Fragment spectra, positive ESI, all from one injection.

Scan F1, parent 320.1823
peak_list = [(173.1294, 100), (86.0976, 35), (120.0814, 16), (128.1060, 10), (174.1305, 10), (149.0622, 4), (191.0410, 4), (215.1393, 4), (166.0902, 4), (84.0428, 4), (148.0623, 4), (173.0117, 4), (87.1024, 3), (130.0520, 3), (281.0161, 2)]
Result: C13H26N3O6+; most likely C13H25N3O6 as [M+H]+. No structure assigned. Eluted at 32 s.
Peaks:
173.1294 C8H17N2O2+ (C5H9NO4 lost)
120.0814 C8H10N+
86.0976 C5H12N+
Chance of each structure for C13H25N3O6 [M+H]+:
Ser-Ile-Thr, CCC(C)C(NC(=O)C(N)CO)C(=O)NC(C(=O)O)C(C)O (0.26)
Ser-Leu-Thr, CC(C)CC(NC(=O)C(N)CO)C(=O)NC(C(=O)O)C(C)O (0.11)
other (0.63)

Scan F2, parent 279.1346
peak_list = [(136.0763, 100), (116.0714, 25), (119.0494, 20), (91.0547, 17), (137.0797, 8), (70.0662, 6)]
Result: Level 2: tyrosyl-proline | C14H18N2O4 | [M+H]+ | NC(Cc1ccc(O)cc1)C(=O)N1CCCC1C(=O)O. Compound class: Organic acids and derivatives > Carboxylic acids and derivatives. Eluted at 43 s.
Peaks:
136.0763 C8H10NO+ tyrosine immonium
119.0494 C8H7O+ (C6H12N2O3 lost)
116.0714 C5H10NO2+ from *N1CCCC1C(=O)O
91.0547 C7H7+ benzyl/tropylium
70.0662 C4H8N+ pyrrolinium (proline/pyrrolidine immonium)

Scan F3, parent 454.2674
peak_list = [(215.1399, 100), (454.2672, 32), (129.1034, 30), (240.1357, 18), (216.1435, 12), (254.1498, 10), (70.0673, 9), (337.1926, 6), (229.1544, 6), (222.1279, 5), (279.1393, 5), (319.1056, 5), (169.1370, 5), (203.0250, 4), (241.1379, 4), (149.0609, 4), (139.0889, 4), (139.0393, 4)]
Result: C21H36N5O6+; most likely C21H35N5O6 as [M+H]+. No structure assigned. Likely class: Polypeptides. Eluted at 47 s.
Peaks:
454.2672 C21H36N5O6+ (precursor)
254.1498 C12H20N3O3+
240.1357 C11H18N3O3+
222.1279 C16H16N+
215.1399 C10H19N2O3+
129.1034 C6H13N2O+
Chance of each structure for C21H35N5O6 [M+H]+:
CC(C)C(NC(=O)C1CCCN1C(=O)C(CCCCN)NC(=O)C1CCC(=O)N1)C(=O)O (in silico) (0.22)
other (0.78)

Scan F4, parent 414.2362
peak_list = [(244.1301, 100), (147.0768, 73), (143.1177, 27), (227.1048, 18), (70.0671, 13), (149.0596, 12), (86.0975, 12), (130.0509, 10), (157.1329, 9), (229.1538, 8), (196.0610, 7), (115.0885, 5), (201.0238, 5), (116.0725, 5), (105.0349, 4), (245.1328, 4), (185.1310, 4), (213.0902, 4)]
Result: C18H32N5O6+; most likely C18H31N5O6 as [M+H]+. No structure assigned. Likely class: Polypeptides. Eluted at 71 s.
Peaks:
244.1301 C10H18N3O4+ (C8H14N2O2 lost)
227.1048 C10H15N2O4+ (C8H17N3O2 lost)
196.0610 C9H10NO4+
149.0596 C9H9O2+
147.0768 C5H11N2O3+
130.0509 C5H8NO3+
116.0725 C5H10NO2+
105.0349 C7H5O+
86.0975 C5H12N+
Chance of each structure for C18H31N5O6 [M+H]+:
CC(C)CC(NC(=O)CN)C(=O)N1CCCC1C(=O)NC(CCC(N)=O)C(=O)O (in silico) (0.06)
CCC(C)C(NC(=O)CN)C(=O)N1CCCC1C(=O)NC(CCC(N)=O)C(=O)O (in silico) (0.05)
other (0.89)

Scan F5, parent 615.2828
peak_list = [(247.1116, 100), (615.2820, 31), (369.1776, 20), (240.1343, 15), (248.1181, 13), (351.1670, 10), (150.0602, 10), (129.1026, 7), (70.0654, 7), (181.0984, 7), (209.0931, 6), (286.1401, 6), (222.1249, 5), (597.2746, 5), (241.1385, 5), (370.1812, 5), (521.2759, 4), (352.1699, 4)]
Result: C26H43N6O9S+; most likely C26H42N6O9S as [M+H]+. No structure assigned. Likely class: Polypeptides. Eluted at 102 s.
Peaks:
615.2820 C26H43N6O9S+ (precursor)
597.2746 C26H41N6O8S+ (H2O lost)
222.1249 C11H16N3O2+
209.0931 C10H13N2O3+
181.0984 C9H13N2O2+
150.0602 C5H12NO2S+
129.1026 C6H13N2O+
70.0654 C4H8N+
Chance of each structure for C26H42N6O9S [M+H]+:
CSCCC(NC(=O)C1CCCN1C(=O)C(CCC(=O)O)NC(=O)C(CCCCN)NC(=O)C1CCC(=O)N1)C(=O)O (in silico) (0.23)
other (0.77)

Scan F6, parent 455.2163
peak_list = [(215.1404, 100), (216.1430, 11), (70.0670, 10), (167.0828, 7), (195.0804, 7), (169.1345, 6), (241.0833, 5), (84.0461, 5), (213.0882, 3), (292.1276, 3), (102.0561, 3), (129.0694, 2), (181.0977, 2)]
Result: Ion formula C20H31N4O8+; adduct and structure open. Likely class: Polypeptides. Eluted at 139 s.
Peaks:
241.0833 C10H13N2O5+
215.1404 C10H19N2O3+
169.1345 C9H17N2O+
167.0828 C8H11N2O2+
84.0461 C4H6NO+

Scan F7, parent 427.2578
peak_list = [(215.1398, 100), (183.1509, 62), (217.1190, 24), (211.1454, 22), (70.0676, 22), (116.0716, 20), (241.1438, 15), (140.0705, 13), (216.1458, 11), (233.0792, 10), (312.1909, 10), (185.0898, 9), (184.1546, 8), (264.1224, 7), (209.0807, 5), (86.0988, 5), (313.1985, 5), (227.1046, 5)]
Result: C20H35N4O6+; most likely C20H34N4O6 as [M+H]+. No structure assigned. Eluted at 139 s.
Peaks:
241.1438 C13H21O4+ (C7H14N4O2 lost)
233.0792 C8H13N2O6+ (C12H22N2 lost)
227.1046 C10H15N2O4+
217.1190 C9H17N2O4+
215.1398 C10H19N2O3+
211.1454 C11H19N2O2+
183.1509 C10H19N2O+
140.0705 C7H10NO2+
116.0716 C5H10NO2+

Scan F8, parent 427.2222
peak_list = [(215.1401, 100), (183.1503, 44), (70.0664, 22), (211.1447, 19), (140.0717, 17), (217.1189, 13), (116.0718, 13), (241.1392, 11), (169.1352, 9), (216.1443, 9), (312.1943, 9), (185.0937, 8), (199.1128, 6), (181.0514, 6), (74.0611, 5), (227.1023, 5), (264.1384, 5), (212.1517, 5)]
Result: C19H31N4O7+; most likely C19H30N4O7 as [M+H]+. No structure assigned. Likely class: Polypeptides. Eluted at 141 s.
Peaks:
312.1943 C15H26N3O4+ (C4H5NO3 lost)
241.1392 C8H21N2O6+ (C11H10N2O lost)
227.1023 C10H15N2O4+
217.1189 C9H17N2O4+
215.1401 C10H19N2O3+
211.1447 C11H19N2O2+
199.1128 C14H15O+
185.0937 C8H13N2O3+
183.1503 C10H19N2O+
169.1352 C9H17N2O+
140.0717 C7H10NO2+
116.0718 C5H10NO2+
74.0611 C3H8NO+
70.0664 C4H8N+

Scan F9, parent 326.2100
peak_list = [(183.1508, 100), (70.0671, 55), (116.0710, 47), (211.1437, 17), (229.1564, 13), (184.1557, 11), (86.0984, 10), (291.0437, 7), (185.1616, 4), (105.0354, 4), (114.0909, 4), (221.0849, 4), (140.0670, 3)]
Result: C16H28N3O4+; most likely C16H27N3O4 as [M+H]+. No structure assigned. Likely class: Carboxylic acids and derivatives. Eluted at 144 s.
Peaks:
229.1564 C11H21N2O3+ (C5H7NO lost)
211.1437 C11H19N2O2+ (C5H9NO2 lost)
183.1508 C10H19N2O+ (C6H9NO3 lost)
116.0710 C5H10NO2+
Chance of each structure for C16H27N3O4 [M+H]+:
Pro-Leu-Pro, CC(C)CC(NC(=O)C1CCCN1)C(=O)N1CCCC1C(=O)O (0.21)
Pro-Ile-Pro, CCC(C)C(NC(=O)C1CCCN1)C(=O)N1CCCC1C(=O)O (0.18)
other (0.61)

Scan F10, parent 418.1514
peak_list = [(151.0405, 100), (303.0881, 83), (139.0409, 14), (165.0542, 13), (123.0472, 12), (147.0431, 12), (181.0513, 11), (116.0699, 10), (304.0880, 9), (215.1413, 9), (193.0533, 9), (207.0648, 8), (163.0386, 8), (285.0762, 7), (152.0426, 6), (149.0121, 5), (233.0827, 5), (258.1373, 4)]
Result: Ion formula C21H24NO8+; adduct and structure open. Likely class: Flavonoids. Eluted at 145 s.
Peaks:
303.0881 C16H15O6+ (C5H9NO2 lost)
285.0762 C16H13O5+ (C5H11NO3 lost)
233.0827 C13H13O4+ (C8H11NO4 lost)
207.0648 C11H11O4+
181.0513 C9H9O4+
163.0386 C9H7O3+
151.0405 C8H7O3+
139.0409 C7H7O3+

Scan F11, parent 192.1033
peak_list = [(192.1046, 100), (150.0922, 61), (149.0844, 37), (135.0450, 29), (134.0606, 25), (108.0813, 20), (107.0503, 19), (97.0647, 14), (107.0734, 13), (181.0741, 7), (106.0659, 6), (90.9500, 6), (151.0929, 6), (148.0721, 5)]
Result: Ion formula C11H14NO2+; adduct and structure open. Eluted at 149 s.
Peaks:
192.1046 C11H14NO2+ (precursor)
150.0922 C9H12NO+ (C2H2O lost)
149.0844 C9H11NO+•
135.0450 C8H7O2+ (C3H7N lost)
134.0606 C8H8NO+ (C3H6O lost)
108.0813 C7H10N+ (C4H4O2 lost)
107.0734 C7H9N+•
107.0503 C7H7O+ (C4H7NO lost)
106.0659 C7H8N+ (C4H6O2 lost)
97.0647 C6H9O+ (C5H5NO lost)

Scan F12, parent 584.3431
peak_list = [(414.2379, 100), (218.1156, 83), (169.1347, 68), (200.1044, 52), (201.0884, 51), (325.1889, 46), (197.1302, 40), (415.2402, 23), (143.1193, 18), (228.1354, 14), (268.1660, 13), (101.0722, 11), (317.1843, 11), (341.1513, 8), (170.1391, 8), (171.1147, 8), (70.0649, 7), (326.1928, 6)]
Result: C26H46N7O8+; most likely C26H45N7O8 as [M+H]+. No structure assigned. Eluted at 150 s.
Peaks:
317.1843 C13H25N4O5+
268.1660 C13H22N3O3+
228.1354 C10H18N3O3+
200.1044 C8H14N3O3+
197.1302 C10H17N2O2+
171.1147 C8H15N2O2+
169.1347 C9H17N2O+
143.1193 C7H15N2O+
101.0722 C4H9N2O+
70.0649 C4H8N+

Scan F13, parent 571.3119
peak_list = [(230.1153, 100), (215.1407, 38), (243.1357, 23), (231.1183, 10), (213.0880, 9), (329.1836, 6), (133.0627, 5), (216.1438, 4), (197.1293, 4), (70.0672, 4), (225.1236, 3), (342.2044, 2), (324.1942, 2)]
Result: C25H43N6O9+; most likely C25H42N6O9 as [M+H]+. No structure assigned. Likely class: Polypeptides. Eluted at 152 s.
Peaks:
230.1153 C9H16N3O4+
215.1407 C10H19N2O3+
197.1293 C10H17N2O2+
133.0627 C4H9N2O3+
Chance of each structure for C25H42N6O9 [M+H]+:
CCC(C)C(NC(=O)C(N)CCC(=O)O)C(=O)NC(C(=O)N1CCCC1C(=O)NC(CC(N)=O)C(=O)O)C(C)C (0.49)
other (0.51)

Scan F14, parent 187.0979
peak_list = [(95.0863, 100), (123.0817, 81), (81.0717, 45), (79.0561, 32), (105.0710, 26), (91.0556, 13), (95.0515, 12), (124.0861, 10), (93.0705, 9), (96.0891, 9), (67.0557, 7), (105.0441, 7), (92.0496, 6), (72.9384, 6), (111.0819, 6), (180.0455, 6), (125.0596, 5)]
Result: C9H15O4+; most likely C9H14O4 as [M+H]+. No structure assigned. Eluted at 158 s.
Peaks:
125.0596 C7H9O2+ (C2H6O2 lost)
123.0817 C8H11O+ (CH2O2 + H2O lost)
111.0819 C7H11O+ (C2H4O3 lost)
105.0710 C8H9+ (CH6O4 lost)
95.0863 C7H11+ (C2H4O4 lost)
93.0705 C7H9+ (C2H6O4 lost)
91.0556 C7H7+ (C2H8O4 lost)
67.0557 C5H7+ (C4H8O4 lost)

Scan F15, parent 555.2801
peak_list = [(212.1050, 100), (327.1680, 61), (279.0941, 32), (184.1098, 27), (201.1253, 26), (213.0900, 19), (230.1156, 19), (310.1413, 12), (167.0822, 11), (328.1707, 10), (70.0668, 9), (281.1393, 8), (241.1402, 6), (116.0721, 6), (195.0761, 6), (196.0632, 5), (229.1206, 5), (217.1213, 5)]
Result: C24H39N6O9+; most likely C24H38N6O9 as [M+H]+. No structure assigned. Likely class: Polypeptides. Eluted at 159 s.
Peaks:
310.1413 C14H20N3O5+
230.1156 C9H16N3O4+
217.1213 C10H13N6+
213.0900 C10H9N6+
212.1050 C9H14N3O3+
201.1253 C9H17N2O3+
196.0632 C10H6N5+
184.1098 C8H14N3O2+
167.0822 C8H11N2O2+
116.0721 C5H10NO2+
Chance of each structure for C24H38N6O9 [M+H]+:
CCC(C)C(NC(=O)C(N)CC(=O)O)C(=O)N1CCCC1C(=O)NC(CC(N)=O)C(=O)N1CCCC1C(=O)O (in silico) (0.07)
CC(C)CC(NC(=O)C(N)CC(=O)O)C(=O)N1CCCC1C(=O)NC(CC(N)=O)C(=O)N1CCCC1C(=O)O (in silico) (0.03)
other (0.90)

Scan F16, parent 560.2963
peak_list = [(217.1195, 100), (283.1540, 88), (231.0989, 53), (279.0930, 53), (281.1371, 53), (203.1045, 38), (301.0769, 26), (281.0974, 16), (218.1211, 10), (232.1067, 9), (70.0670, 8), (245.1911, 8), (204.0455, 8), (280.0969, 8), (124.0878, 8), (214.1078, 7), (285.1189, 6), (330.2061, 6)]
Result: C24H42N5O10+; most likely C24H41N5O10 as [M+H]+. No structure assigned. Likely class: Polypeptides. Eluted at 159 s.
Peaks:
281.1371 C10H21N2O7+
245.1911 C17H25O+
231.0989 C9H15N2O5+
217.1195 C9H17N2O4+
214.1078 C10H16NO4+
203.1045 C8H15N2O4+
124.0878 C6H10N3+
Chance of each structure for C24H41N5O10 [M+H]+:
CCC(C)C(NC(=O)C(CCC(=O)O)NC(=O)C(N)C(C)O)C(=O)N1CCCC1C(=O)NC(C(=O)O)C(C)O (in silico) (0.10)
other (0.90)

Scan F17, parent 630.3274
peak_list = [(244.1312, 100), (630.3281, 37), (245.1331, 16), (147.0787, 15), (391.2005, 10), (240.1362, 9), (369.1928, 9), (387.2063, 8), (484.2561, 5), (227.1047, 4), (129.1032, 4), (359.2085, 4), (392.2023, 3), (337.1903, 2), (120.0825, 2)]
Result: C30H44N7O8+; most likely C30H43N7O8 as [M+H]+. No structure assigned. Likely class: Polypeptides. Eluted at 164 s.
Peaks:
630.3281 C30H44N7O8+ (precursor)
391.2005 C19H27N4O5+
240.1362 C11H18N3O3+
Chance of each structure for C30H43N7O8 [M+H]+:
NCCCCC(NC(=O)C1CCC(=O)N1)C(=O)NC(Cc1ccccc1)C(=O)N1CCCC1C(=O)NC(CCC(N)=O)C(=O)O (in silico) (0.23)
other (0.77)

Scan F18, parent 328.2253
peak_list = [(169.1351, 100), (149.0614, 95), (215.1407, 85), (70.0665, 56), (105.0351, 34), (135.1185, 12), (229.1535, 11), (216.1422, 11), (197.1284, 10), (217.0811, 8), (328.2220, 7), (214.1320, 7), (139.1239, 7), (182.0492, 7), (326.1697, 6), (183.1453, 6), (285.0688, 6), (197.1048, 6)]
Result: C16H30N3O4+; most likely C16H29N3O4 as [M+H]+. No structure assigned. Eluted at 164 s.
Peaks:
328.2220 C16H30N3O4+ (precursor)
215.1407 C10H19N2O3+ (C6H11NO lost)
197.1284 C10H17N2O2+ (C6H13NO2 lost)
169.1351 C9H17N2O+ (C7H13NO3 lost)
149.0614 C9H9O2+ (C7H21N3O2 lost)
139.1239 C8H15N2+ (C8H15NO4 lost)
135.1185 C10H15+ (C6H15N3O4 lost)
105.0351 C7H5O+
70.0665 C4H8N+

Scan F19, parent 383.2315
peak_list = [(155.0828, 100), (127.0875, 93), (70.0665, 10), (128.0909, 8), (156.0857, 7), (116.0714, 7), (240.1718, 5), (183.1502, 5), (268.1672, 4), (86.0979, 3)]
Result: C18H31N4O5+; most likely C18H30N4O5 as [M+H]+. No structure assigned. Likely class: Polypeptides. Eluted at 165 s.
Peaks:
268.1672 C13H22N3O3+ (C5H9NO2 lost)
240.1718 C12H22N3O2+ (C6H9NO3 lost)
183.1502 C10H19N2O+
155.0828 C7H11N2O2+
127.0875 C6H11N2O+
116.0714 C5H10NO2+
70.0665 C4H8N+
Chance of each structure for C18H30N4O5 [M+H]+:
CCC(C)C(NC(=O)C1CCCN1C(=O)CN)C(=O)N1CCCC1C(=O)O (0.18)
CC(C)CC(NC(=O)C1CCCN1C(=O)CN)C(=O)N1CCCC1C(=O)O (in silico) (0.08)
other (0.74)

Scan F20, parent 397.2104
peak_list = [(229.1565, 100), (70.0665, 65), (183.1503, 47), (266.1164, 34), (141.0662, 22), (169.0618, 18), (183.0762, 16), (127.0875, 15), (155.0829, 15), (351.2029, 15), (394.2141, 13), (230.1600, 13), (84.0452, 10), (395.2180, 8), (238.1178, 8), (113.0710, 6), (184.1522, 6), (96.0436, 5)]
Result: C18H29N4O6+; most likely C18H28N4O6 as [M+H]+. No structure assigned. Likely class: Polypeptides. Eluted at 171 s.
Peaks:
351.2029 C17H27N4O4+ (CH2O2 lost)
229.1565 C11H21N2O3+ (C7H8N2O3 lost)
183.1503 C10H19N2O+
183.0762 C8H11N2O3+
169.0618 C7H9N2O3+
155.0829 C7H11N2O2+
141.0662 C6H9N2O2+
127.0875 C6H11N2O+
113.0710 C5H9N2O+
84.0452 C4H6NO+
70.0665 C4H8N+
Chance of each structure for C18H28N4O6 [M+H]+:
CCC(C)C(NC(=O)C1CCCN1C(=O)CNC(=O)C1CCC(=O)N1)C(=O)O (in silico) (0.08)
CC(C)CC(NC(=O)C1CCCN1C(=O)CNC(=O)C1CCC(=O)N1)C(=O)O (in silico) (0.04)
other (0.88)

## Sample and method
Species: Homo sapiens
Instrument: maXis
Study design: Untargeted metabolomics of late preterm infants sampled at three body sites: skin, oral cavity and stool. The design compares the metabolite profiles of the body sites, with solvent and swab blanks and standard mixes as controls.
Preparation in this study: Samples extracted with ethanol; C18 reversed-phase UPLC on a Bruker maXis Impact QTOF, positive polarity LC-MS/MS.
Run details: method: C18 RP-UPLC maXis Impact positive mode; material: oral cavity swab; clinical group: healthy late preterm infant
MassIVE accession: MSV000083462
